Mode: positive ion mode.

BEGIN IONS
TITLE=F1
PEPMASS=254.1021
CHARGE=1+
55.055 362 C4H7+
83.049 205 C5H7O+
86.097 236 C5H12N+
87.044 340 C4H7O2+
101.060 999 C5H9O2+
154.050 619 C7H8NO3+
208.097 216 C11H14NO3+ (CH2O2 lost)
218.081 853 C12H12NO3+ (2 H2O lost)
236.091 539 C12H14NO4+ (H2O lost)
254.101 578 C12H16NO5+ (precursor)
END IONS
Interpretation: Composition C12H16NO5+; not identified further. Retention time: 1.5 min.

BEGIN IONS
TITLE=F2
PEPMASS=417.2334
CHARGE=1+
70.066 328 C4H8N+
72.081 999 C4H10N+
84.081 88 C5H10N+
86.097 706 C5H12N+
144.081 222 C10H10N+
157.134 247 C8H17N2O+
185.129 173 C9H17N2O2+
201.087 227 C8H13N2O4+
217.119 232 C9H17N2O4+
233.113 173 C9H17N2O5+
END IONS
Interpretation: C18H33N4O7+; most likely C18H32N4O7 as [M+H]+. No structure assigned. Likely class: Polypeptides. Retention time: 1.5 min.
Structure candidates for C18H32N4O7 [M+H]+, most likely first: CC(C)CC(NC(=O)C(C)N)C(=O)NC(C(=O)NC(CC(=O)O)C(=O)O)C(C)C (in silico), p=7%; CCC(C)C(NC(=O)C(C)N)C(=O)NC(C(=O)NC(CC(=O)O)C(=O)O)C(C)C (in silico), p=3%; not listed, p=90%

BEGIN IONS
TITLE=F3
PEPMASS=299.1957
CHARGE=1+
70.066 201 C4H8N+
72.081 50 C4H10N+
81.034 88 C5H5O+
86.096 259 C5H12N+
87.044 254 C4H7O2+
116.071 581 C5H10NO2+
126.091 51 C7H12NO+
157.133 245 C8H17N2O+
181.134 77 C10H17N2O+
299.197 999 C15H27N2O4+ (precursor)
END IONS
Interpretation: C15H27N2O4+; most likely C15H26N2O4 as [M+H]+. No structure assigned. Likely class: Carboxylic acids and derivatives. Retention time: 1.5 min.

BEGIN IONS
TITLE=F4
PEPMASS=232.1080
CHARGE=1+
56.050 90 C3H6N+
72.081 170 C4H10N+
74.060 999 C3H8NO+
86.097 328
100.075 119 C5H10NO+
132.102 279
146.071 107 C8H8N3+ (C4H6O2 lost)
187.145 166
214.097 879 C12H12N3O+ (H2O lost)
232.108 980 C12H14N3O2+ (precursor)
END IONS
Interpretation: C12H14N3O2+; most likely C12H13N3O2 as [M+H]+. No structure assigned. Retention time: 1.4 min.
Structure candidates for C12H13N3O2 [M+H]+, most likely first: 4-(quinazolin-4-ylamino)butanoic acid, O=C(O)CCCNc1ncnc2ccccc12, p=30%; 4-(quinazolin-2-ylamino)butanoic acid, O=C(O)CCCNc1ncc2ccccc2n1, p=4%; not listed, p=66%

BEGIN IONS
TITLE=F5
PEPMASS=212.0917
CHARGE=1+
132.081 60
148.039 44 C8H6NO2+ (C2H8O2 lost)
150.055 999 C8H8NO2+ (C2H6O2 lost)
151.058 38
164.071 75 C9H10NO2+ (CH4O2 lost)
169.086 48
176.071 191 C10H10NO2+ (2 H2O lost)
194.081 224 C10H12NO3+ (H2O lost)
195.102 40
212.092 352 C10H14NO4+ (precursor)
END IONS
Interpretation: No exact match. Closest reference: a known compound, OCC(O)CNc1ccc(O)cc1 ([M+H]+ 184.0968), shifted by +27.9949 (+CO). Formula C10H13NO4, [M+H]+. The formula is firmer than the structure. Retention time: 1.4 min.

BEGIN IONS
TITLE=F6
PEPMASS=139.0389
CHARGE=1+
56.965 92
65.039 109 C5H5+ (C2H2O3 lost)
93.033 64 C6H5O+ (CH2O2 lost)
97.065 53
111.044 999 C6H7O2+ (CO lost)
112.047 32
116.012 58
116.966 75
125.018 162
139.039 155 C7H7O3+ (precursor)
END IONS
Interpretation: C7H7O3+; most likely C7H6O3 as [M+H]+. No structure assigned. Retention time: 1.3 min.
Structure candidates for C7H6O3 [M+H]+, most likely first: 3,4-Dihydroxybenzaldehyde, O=Cc1ccc(O)c(O)c1, p=18%; 3,5-Dihydroxybenzaldehyde, O=Cc1cc(O)cc(O)c1, p=7%; 2,3-Dihydroxybenzaldehyde, O=Cc1cccc(O)c1O, p=5%; 2,5-Dihydroxybenzaldehyde, O=Cc1cc(O)ccc1O, p=3%; not listed, p=67%

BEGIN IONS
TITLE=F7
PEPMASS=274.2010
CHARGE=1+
70.065 25 C4H8N+
194.190 59 C13H24N+ (CH4O4 lost)
196.170 121 C12H22NO+ (C2H6O3 lost)
212.201 18 C13H26NO+ (CH2O3 lost)
214.180 31 C12H24NO2+ (C2H4O2 lost)
220.170 19 C14H22NO+ (3 H2O lost)
238.180 30 C14H24NO2+ (2 H2O lost)
256.191 253 C14H26NO3+ (H2O lost)
257.194 20
274.201 999 C14H28NO4+ (precursor)
END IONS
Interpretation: C14H28NO4+; most likely C14H27NO4 as [M+H]+. No structure assigned. Retention time: 1.5 min.
Structure candidates for C14H27NO4 [M+H]+, most likely first: CC1NC(CCCCCC(O)CC(=O)O)CCC1O (in silico), p=15%; CCCC(O)CC1CCCC(CC(O)CC(=O)O)N1 (in silico), p=4%; not listed, p=81%

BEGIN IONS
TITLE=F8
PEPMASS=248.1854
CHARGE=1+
70.066 141
85.065 639 C5H9O+
86.097 227
107.086 172 C8H11+
109.065 131 C7H9O+
121.101 220 C9H13+
149.096 220 C10H13O+ (C2H13NO3 lost)
167.107 999 C10H15O2+ (C2H11NO2 lost)
185.117 295 C10H17O3+ (C2H9NO lost)
195.102 142
END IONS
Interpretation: Composition C12H26NO4+; not identified further. Retention time: 1.4 min.

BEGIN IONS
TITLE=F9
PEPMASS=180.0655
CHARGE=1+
79.054 58 C6H7+
80.050 67 C5H6N+
106.065 212 C7H8N+ (C2H2O3 lost)
108.044 999 C6H6NO+ (C3H4O2 lost)
109.048 30
134.060 392 C8H8NO+ (CH2O2 lost)
135.080 27
152.071 453 C8H10NO2+ (CO lost)
163.039 28
180.065 91 C9H10NO3+ (precursor)
END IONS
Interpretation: Composition C9H10NO3+; not identified further. Retention time: 1.4 min.
Structure candidates, most likely first: 2-[2-formyl-5-(hydroxymethyl)pyrrol-1-yl]propanoic acid, CC(C(=O)O)n1c(C=O)ccc1CO as [M+H-H2O]+ (in silico), p=17%; CC1C(=O)OCc2ccc(C=O)n21 as [M+H]+, p=4%; not listed, p=79%

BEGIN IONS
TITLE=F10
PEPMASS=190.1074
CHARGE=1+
81.034 542 C5H5O+
81.070 179 C6H9+
84.960 152
109.065 263 C7H9O+ (CH7NO3 lost)
127.075 224 C7H11O2+ (CH5NO2 lost)
137.060 999 C8H9O2+ (2 H2O + NH3 lost)
139.982 290
155.070 462 C8H11O3+ (H2O + NH3 lost)
167.977 350
173.081 999 C8H13O4+ (NH3 lost)
END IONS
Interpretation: C8H16NO4+; most likely C8H12O4 as [M+NH4]+. No structure assigned. Retention time: 1.3 min.

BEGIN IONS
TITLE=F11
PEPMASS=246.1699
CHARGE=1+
72.081 204 C4H10N+
86.097 317 C5H12N+
100.076 259 C5H10NO+
120.081 192 C8H10N+
125.060 179 C7H9O2+
151.075 250 C9H11O2+ (C3H13NO2 lost)
165.091 450 C10H13O2+ (C2H11NO2 lost)
183.102 999 C10H15O3+ (C2H9NO lost)
200.128 200 C10H18NO3+ (C2H6O lost)
211.097 112
END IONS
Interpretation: Composition C12H24NO4+; not identified further. Retention time: 1.4 min.

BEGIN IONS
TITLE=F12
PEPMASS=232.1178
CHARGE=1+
55.055 88 C4H7+
72.081 999 C4H10N+
73.084 77
86.097 230 C5H12N+
100.076 472 C5H10NO+
101.060 68 C5H9O2+
133.076 108
168.102 284 C9H14NO2+ (CH2O2 + H2O lost)
196.097 124 C10H14NO3+ (2 H2O lost)
214.108 157 C10H16NO4+ (H2O lost)
END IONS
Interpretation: C10H18NO5+; most likely C10H17NO5 as [M+H]+. No structure assigned. Likely class: Carboxylic acids and derivatives. Retention time: 1.3 min.

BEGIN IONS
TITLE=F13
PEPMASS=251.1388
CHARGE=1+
55.055 71 C4H7+
86.096 87 C5H12N+
101.060 167 C5H9O2+
106.065 70 C7H8N+
129.102 59 C6H13N2O+
133.076 123 C8H9N2+
137.060 114 C8H9O2+
229.038 80
233.128 71 C13H17N2O2+ (H2O lost)
251.139 999 C13H19N2O3+ (precursor)
END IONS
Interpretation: Best ion formula, uncertain: C13H19N2O3+. Retention time: 1.4 min.

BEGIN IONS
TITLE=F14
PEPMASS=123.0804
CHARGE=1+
56.965 242
67.055 83 C5H7+ (C3H4O lost)
70.013 106
79.018 999 C5H3O+ (C3H8 lost)
81.070 39
88.023 683
95.049 56 C6H7O+ (C2H4 lost)
95.085 100 C7H11+ (CO lost)
97.029 44
123.080 167 C8H11O+ (precursor)
END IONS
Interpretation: C8H11O+; most likely C8H10O as [M+H]+. No structure assigned. Retention time: 1.3 min.

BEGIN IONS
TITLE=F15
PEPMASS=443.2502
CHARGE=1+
70.065 622 C4H8N+
72.081 211 C4H10N+
86.097 71 C5H12N+
129.102 62 C6H13N2O+
136.076 79 C8H10NO+
140.068 85
144.081 66 C10H10N+
161.108 54 C10H13N2+
215.139 999 C10H19N2O3+
372.287 54
END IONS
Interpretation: C20H35N4O7+; most likely C20H34N4O7 as [M+H]+. No structure assigned. Likely class: Polypeptides. Retention time: 1.5 min.

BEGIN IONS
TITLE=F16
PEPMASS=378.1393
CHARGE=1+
70.066 48
72.081 95
85.029 127 C4H5O2+
86.097 149
123.044 120 C7H7O2+
140.047 452 C7H8O3+•
155.070 640 C8H11O3+
181.050 110 C9H9O4+
199.060 999 C9H11O5+
217.137 102
END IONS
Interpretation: Composition C15H24NO10+; not identified further. Retention time: 1.3 min.

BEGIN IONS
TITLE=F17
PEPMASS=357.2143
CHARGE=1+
70.065 999 C4H8N+
84.081 334 C5H10N+
86.096 622 C5H12N+
116.071 990 C5H10NO2+
129.066 357 C5H9N2O2+
187.107 684 C8H15N2O3+
196.145 463 C10H18N3O+
197.128 624 C10H17N2O2+
214.156 681 C10H20N3O2+
240.123 421 C12H18NO4+
END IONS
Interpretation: C16H29N4O5+; most likely C16H28N4O5 as [M+H]+. No structure assigned. Likely class: Carboxylic acids and derivatives. Retention time: 1.5 min.
Structure candidates for C16H28N4O5 [M+H]+, most likely first: Gln-Ile-Pro, CCC(C)C(NC(=O)C(N)CCC(N)=O)C(=O)N1CCCC1C(=O)O, p=14%; Gln-Leu-Pro, CC(C)CC(NC(=O)C(N)CCC(N)=O)C(=O)N1CCCC1C(=O)O, p=8%; not listed, p=78%

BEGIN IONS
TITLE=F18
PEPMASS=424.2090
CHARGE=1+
72.081 59 C4H10N+
86.097 621 C5H12N+
120.080 119 C8H10N+
136.076 999 C8H10NO+
140.068 297
148.061 109 C5H10NO4+
249.160 433 C14H21N2O2+
277.154 102 C15H21N2O3+
285.106 63
311.122 47 C14H19N2O6+
END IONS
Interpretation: C20H30N3O7+; most likely C20H29N3O7 as [M+H]+. No structure assigned. Retention time: 1.3 min.
Structure candidates for C20H29N3O7 [M+H]+, most likely first: Tyr-Leu-Glu, CC(C)CC(NC(=O)C(N)Cc1ccc(O)cc1)C(=O)NC(CCC(=O)O)C(=O)O, p=49%; Tyr-Ile-Glu, CCC(C)C(NC(=O)C(N)Cc1ccc(O)cc1)C(=O)NC(CCC(=O)O)C(=O)O, p=5%; not listed, p=46%

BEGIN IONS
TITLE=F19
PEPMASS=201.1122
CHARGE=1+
95.086 153 C7H11+
99.044 999 C5H7O2+
123.080 180 C8H11O+ (C2H6O3 lost)
125.060 105 C7H9O2+ (C3H8O2 lost)
127.075 246 C7H11O2+ (C3H6O2 lost)
137.096 157 C9H13O+ (CH2O2 + H2O lost)
141.091 155 C8H13O2+ (C2H4O2 lost)
155.107 273 C9H15O2+ (CH2O2 lost)
165.091 336 C10H13O2+ (2 H2O lost)
183.102 581 C10H15O3+ (H2O lost)
END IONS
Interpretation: Composition C10H17O4+; not identified further. Retention time: 1.5 min.

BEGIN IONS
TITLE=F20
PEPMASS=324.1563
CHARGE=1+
74.060 347 C3H8NO+
84.081 140 C5H10N+
86.060 396 C4H8NO+
86.096 194 C5H12N+
96.044 136 C5H6NO+
113.071 460 C5H9N2O+
120.081 999 C8H10N+
131.082 737 C5H11N2O2+
159.077 429 C6H11N2O3+
166.086 866 C9H12NO2+
END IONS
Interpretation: Composition C15H22N3O5+; not identified further. Likely class: Carboxylic acids and derivatives. May be an in-source fragment. Retention time: 1.3 min.

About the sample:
Organism or sample type: Homo sapiens
Mass spectrometer: Q Exactive
Preparation in this study: Swabs extracted with 100% water, 50% or 90% ethanol, or 50% or 90% methanol; C18 reversed-phase UHPLC, Q Exactive, positive mode LC-MS/MS.
This injection: dose: 20 mg feces; method: C18 RP-UHPLC Q Exactive positive; material: feces
Study: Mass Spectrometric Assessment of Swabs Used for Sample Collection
